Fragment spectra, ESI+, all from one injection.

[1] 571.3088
86.0965 3
102.0548 1
116.0706 2
129.0659 2
133.0608 7 C4H9N2O3+
197.1284 5 C10H17N2O2+
213.0871 12 C9H13N2O4+
215.1393 22 C10H19N2O3+
225.1237 3
230.1136 100 C9H16N3O4+
243.1339 12 C11H19N2O4+
324.1915 1
329.1816 5
342.2027 1
Interpretation: C25H43N6O9+; most likely C25H42N6O9 as [M+H]+. No structure assigned. Class: Polypeptides. tR 103 s.
Candidates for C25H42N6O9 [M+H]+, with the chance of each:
- CCC(C)C(NC(=O)C(N)CCC(=O)O)C(=O)NC(C(=O)N1CCCC1C(=O)NC(CC(N)=O)C(=O)O)C(C)C (0.49)
- none of these (0.51)

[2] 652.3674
83.0605 3
86.0965 16 C5H12N+
98.0601 3
126.0550 6 C6H8NO2+
180.1132 8 C9H14N3O+
181.0972 7 C9H13N2O2+
183.1492 5 C10H19N2O+
195.1129 5 C10H15N2O2+
199.1075 3
207.1002 6
208.1081 29 C10H14N3O2+
209.0920 7 C10H13N2O3+
211.1441 6 C11H19N2O2+
217.1185 55 C9H17N2O4+
226.1189 6 C10H16N3O3+
276.1703 13 C15H22N3O2+
294.1805 2
296.1595 6
314.1704 100 C14H24N3O5+
321.1918 6
322.1760 15 C16H24N3O4+
339.2029 14 C16H27N4O4+
391.2336 3
419.2283 4
427.2554 6 C20H35N4O6+
617.3303 3
634.3563 21 C30H48N7O8+ (loss of H2O)
652.3674 15 precursor
Interpretation: C30H50N7O9+; most likely C30H49N7O9 as [M+H]+. No structure assigned. Class: Polypeptides. tR 123 s.
Candidates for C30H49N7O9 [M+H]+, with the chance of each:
- CC(C)CC(NC(=O)C1CCCN1C(=O)C(N)CCC(N)=O)C(=O)N1CCCC1C(=O)N1CCCC1C(=O)NC(C(=O)O)C(C)O (in silico) (0.16)
- none of these (0.84)

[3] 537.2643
84.0808 2 C5H10N+
86.0964 1 C5H12N+
109.0375 1 C3H6N2NaO+
110.0713 1
120.0807 1 C8H10N+
129.1023 2 C6H13N2O+
194.0535 1 C6H9N3NaO3+
210.0847 3 C7H13N3NaO3+
223.1067 2 C9H13N5O2+•
238.0799 4 C8H13N3NaO4+
240.1175 1
248.0992 1
265.1265 4
309.1529 4
310.1510 1
322.1736 14 C14H25N3NaO4+
424.2374 1
436.2161 1 C18H31N5NaO6+
476.2108 2 C20H31N5NaO7+ (loss of C2H7NO)
493.2383 11 C20H34N6NaO7+ (loss of C2H4O)
519.2554 3 C22H36N6NaO7+ (loss of H2O)
520.2394 4 C22H35N5NaO8+ (loss of NH3)
537.2643 100 precursor
Interpretation: C22H38N6NaO8+; most likely C22H38N6O8 as [M+Na]+. No structure assigned. tR 98 s.

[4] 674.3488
84.0810 4 C5H10N+
86.0967 5 C5H12N+
129.1022 5 C6H13N2O+
147.0766 4 C5H11N2O3+
157.0974 4 C7H13N2O2+
171.1130 5 C8H15N2O2+
185.0919 8 C8H13N2O3+
199.1076 12 C9H15N2O3+
226.1194 4
227.1028 4 C10H15N2O4+
233.1501 4
235.0925 6 C8H15N2O6+
244.1290 13
330.2018 13
332.1452 24
333.1895 12
343.1746 4
361.1852 3
458.2382 4
476.2473 3
555.2921 10
556.2745 8
573.3018 12
594.3365 4
612.3495 19 C29H47N7NaO6+ (loss of CH2O3)
656.3381 26 C30H47N7NaO8+ (loss of H2O)
657.3221 27 C30H46N6NaO9+ (loss of NH3)
674.3484 100 precursor
Interpretation: C30H49N7NaO9+; most likely C30H49N7O9 as [M+Na]+. No structure assigned. Class: Polypeptides. This ion alone may not settle the call. tR 118 s.

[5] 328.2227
86.0965 3
98.0601 2
126.0551 1
132.1020 1
169.1336 12 C9H17N2O+
183.1492 4
197.1285 13 C10H17N2O2+
211.1442 1
215.1393 8 C10H19N2O3+
229.1548 100 C11H21N2O3+ (loss of C5H9NO)
328.2229 16 precursor
Interpretation: C16H30N3O4+; most likely C16H29N3O4 as [M+H]+. No structure assigned. Class: Carboxylic acids and derivatives. tR 108 s.
Candidates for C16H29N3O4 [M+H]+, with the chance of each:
- Diprotin B, CC(C)CC(NC(=O)C1CCCN1C(=O)C(N)C(C)C)C(=O)O (0.50)
- CCC(C)C(NC(=O)C1CCCN1C(=O)C(N)C(C)C)C(=O)O (0.31)
- none of these (0.19)

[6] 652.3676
83.0605 3
86.0965 15 C5H12N+
98.0602 3
126.0550 6 C6H8NO2+
180.1133 7 C9H14N3O+
181.0973 7 C9H13N2O2+
183.1493 5 C10H19N2O+
195.1128 6 C10H15N2O2+
198.1235 2
199.1077 3
207.1000 5
208.1082 26 C10H14N3O2+
209.0921 7 C10H13N2O3+
211.1442 6 C11H19N2O2+
217.1186 54 C9H17N2O4+
226.1188 7 C10H16N3O3+
276.1702 13 C15H22N3O2+
296.1598 6 C14H22N3O4+
314.1705 100 C14H24N3O5+
321.1920 6
322.1760 16 C16H24N3O4+
339.2029 14 C16H27N4O4+
391.2349 4
419.2295 3
427.2553 7 C20H35N4O6+
617.3302 3
634.3566 23 C30H48N7O8+ (loss of H2O)
652.3687 16 precursor
Interpretation: C30H50N7O9+; most likely C30H49N7O9 as [M+H]+. No structure assigned. Class: Polypeptides. tR 118 s.
Candidates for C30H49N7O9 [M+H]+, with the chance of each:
- CC(C)CC(NC(=O)C1CCCN1C(=O)C(N)CCC(N)=O)C(=O)N1CCCC1C(=O)N1CCCC1C(=O)NC(C(=O)O)C(C)O (in silico) (0.16)
- none of these (0.84)

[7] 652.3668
83.0605 3
86.0965 15 C5H12N+
98.0601 4
126.0550 6 C6H8NO2+
180.1132 8 C9H14N3O+
181.0972 7 C9H13N2O2+
183.1493 5 C10H19N2O+
195.1129 6 C10H15N2O2+
199.1075 3
207.1002 6
208.1081 27 C10H14N3O2+
209.0923 7 C10H13N2O3+
211.1442 5 C11H19N2O2+
217.1185 54 C9H17N2O4+
226.1188 7 C10H16N3O3+
276.1702 13 C15H22N3O2+
294.1810 2
296.1598 5 C14H22N3O4+
314.1704 100 C14H24N3O5+
321.1920 6
322.1759 15 C16H24N3O4+
339.2029 14 C16H27N4O4+
391.2337 3
419.2290 3
427.2552 7 C20H35N4O6+
617.3293 3
634.3560 23 C30H48N7O8+ (loss of H2O)
652.3675 16 precursor
Interpretation: C30H50N7O9+; most likely C30H49N7O9 as [M+H]+. No structure assigned. Class: Polypeptides. tR 112 s.
Candidates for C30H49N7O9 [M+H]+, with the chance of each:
- CC(C)CC(NC(=O)C1CCCN1C(=O)C(N)CCC(N)=O)C(=O)N1CCCC1C(=O)N1CCCC1C(=O)NC(C(=O)O)C(C)O (in silico) (0.16)
- none of these (0.84)

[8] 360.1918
86.0965 2
116.0706 32 C5H10NO2+
120.0808 20 C8H10N+
183.1494 1
217.1338 100 C13H17N2O+
245.1285 44 C14H17N2O2+
247.1108 7
263.1388 15 C14H19N2O3+ (loss of C5H7NO)
360.1929 6 precursor
Interpretation: The ion is C19H26N3O4+. tR 119 s.

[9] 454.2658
83.0605 10 C4H7N2+
84.0445 3
84.0809 1
86.0965 64 C5H12N+
101.0710 2
116.0706 100 C5H10NO2+
129.0658 1
129.1021 2
180.1132 25 C9H14N3O+
181.0972 17 C9H13N2O2+
183.1493 5 C10H19N2O+
198.1239 2
207.1003 4
208.1081 78 C10H14N3O2+
209.0921 13 C10H13N2O3+
211.1441 3
226.1186 6 C10H16N3O3+
229.1547 33 C11H21N2O3+
276.1702 8 C15H22N3O2+
294.1809 4
321.1918 7 C16H25N4O3+
322.1759 12 C16H24N3O4+
339.2029 19 C16H27N4O4+
436.2556 50 C21H34N5O5+ (loss of H2O)
437.2400 3
454.2663 7 precursor
Interpretation: C21H36N5O6+; most likely C21H35N5O6 as [M+H]+. No structure assigned. Class: Polypeptides. tR 109 s.
Candidates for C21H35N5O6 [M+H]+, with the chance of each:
- CC(C)CC(NC(=O)C1CCCN1C(=O)C(N)CCC(N)=O)C(=O)N1CCCC1C(=O)O (in silico) (0.09)
- CCC(C)C(NC(=O)C1CCCN1C(=O)C(N)CCC(N)=O)C(=O)N1CCCC1C(=O)O (in silico) (0.05)
- none of these (0.86)

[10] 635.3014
84.0446 4 C4H6NO+
86.0965 7 C5H12N+
118.0863 31 C5H12NO2+
136.0758 100 C8H10NO+
147.0441 6 C9H7O2+
147.0762 3
169.1332 3
181.0623 4
181.0972 50 C9H13N2O2+
195.1128 3
199.1078 3
208.1084 7 C10H14N3O2+
209.0924 17 C10H13N2O3+
215.1393 74 C10H19N2O3+
217.1184 15 C9H17N2O4+
240.0970 4
241.0825 4
244.1295 9 C10H18N3O4+
258.0764 5 C14H12NO4+
258.1082 7 C10H16N3O5+
275.1022 16 C14H15N2O4+
292.1289 48 C14H18N3O4+
314.1705 27 C14H24N3O5+
326.1712 11 C15H24N3O5+
341.1822 17 C15H25N4O5+
344.1821 10 C15H26N3O6+
404.1455 5 C19H22N3O7+
421.1719 31 C19H25N4O7+
Interpretation: C29H43N6O10+; most likely C29H42N6O10 as [M+H]+. No structure assigned. Class: Carboxylic acids and derivatives. tR 107 s.
Candidates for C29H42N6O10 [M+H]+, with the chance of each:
- CC(C)C(NC(=O)C1CCCN1C(=O)C(CCC(=O)O)NC(=O)C(CCC(N)=O)NC(=O)C(N)Cc1ccc(O)cc1)C(=O)O (in silico) (0.23)
- none of these (0.77)

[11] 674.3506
115.0866 1
130.0499 4 C5H8NO3+
136.0757 3
143.1180 3
147.0764 25 C5H11N2O3+
171.1127 2
227.1027 6 C10H15N2O4+
233.1284 15 C13H17N2O2+
244.1291 100
261.1231 6 C14H17N2O3+
268.1652 3
333.1895 1
407.1927 2
504.2451 16 C24H34N5O7+
573.3007 1
612.3506 2
656.3389 3
657.3221 3
674.3488 11 precursor
Interpretation: C30H49N7NaO9+; most likely C30H49N7O9 as [M+Na]+. No structure assigned. This ion alone may not settle the call. tR 112 s.

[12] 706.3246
84.0446 3
98.0604 3
101.0710 4 C4H9N2O+
104.0528 4 C4H10NS+
115.0868 4
120.0809 2
126.0550 5 C6H8NO2+
171.0762 2
195.1124 3
198.1236 4 C9H16N3O2+
199.0715 2
206.1006 4
216.0982 8 C8H14N3O4+
217.0821 6 C8H13N2O5+
226.1188 19 C10H16N3O3+
234.1088 5 C8H16N3O5+
244.1290 2
251.1210 10 C13H19N2OS+
279.1155 8 C14H19N2O2S+
305.1602 2
313.1507 2
314.1343 4
323.1715 5 C15H23N4O4+
331.1609 21 C13H23N4O6+
341.1823 3
376.1678 2
410.2040 2
428.2143 100 C18H30N5O7+
Interpretation: C32H48N7O9S+; most likely C32H47N7O9S as [M+H]+. No structure assigned. tR 115 s.
Candidates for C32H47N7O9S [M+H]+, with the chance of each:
- CSCCC(N)C(=O)NC(Cc1ccccc1)C(=O)N1CCCC1C(=O)N1CCCC1C(=O)NC(CCC(N)=O)C(=O)NC(CO)C(=O)O (in silico) (0.19)
- none of these (0.81)

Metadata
Species: Bacillus subtilis
MS platform: Q-Exactive
Dataset: SystemWide MS course MZmine-GNPS tutorial Test Data
Keywords: Metabolomics, MZmine, GNPS, test data
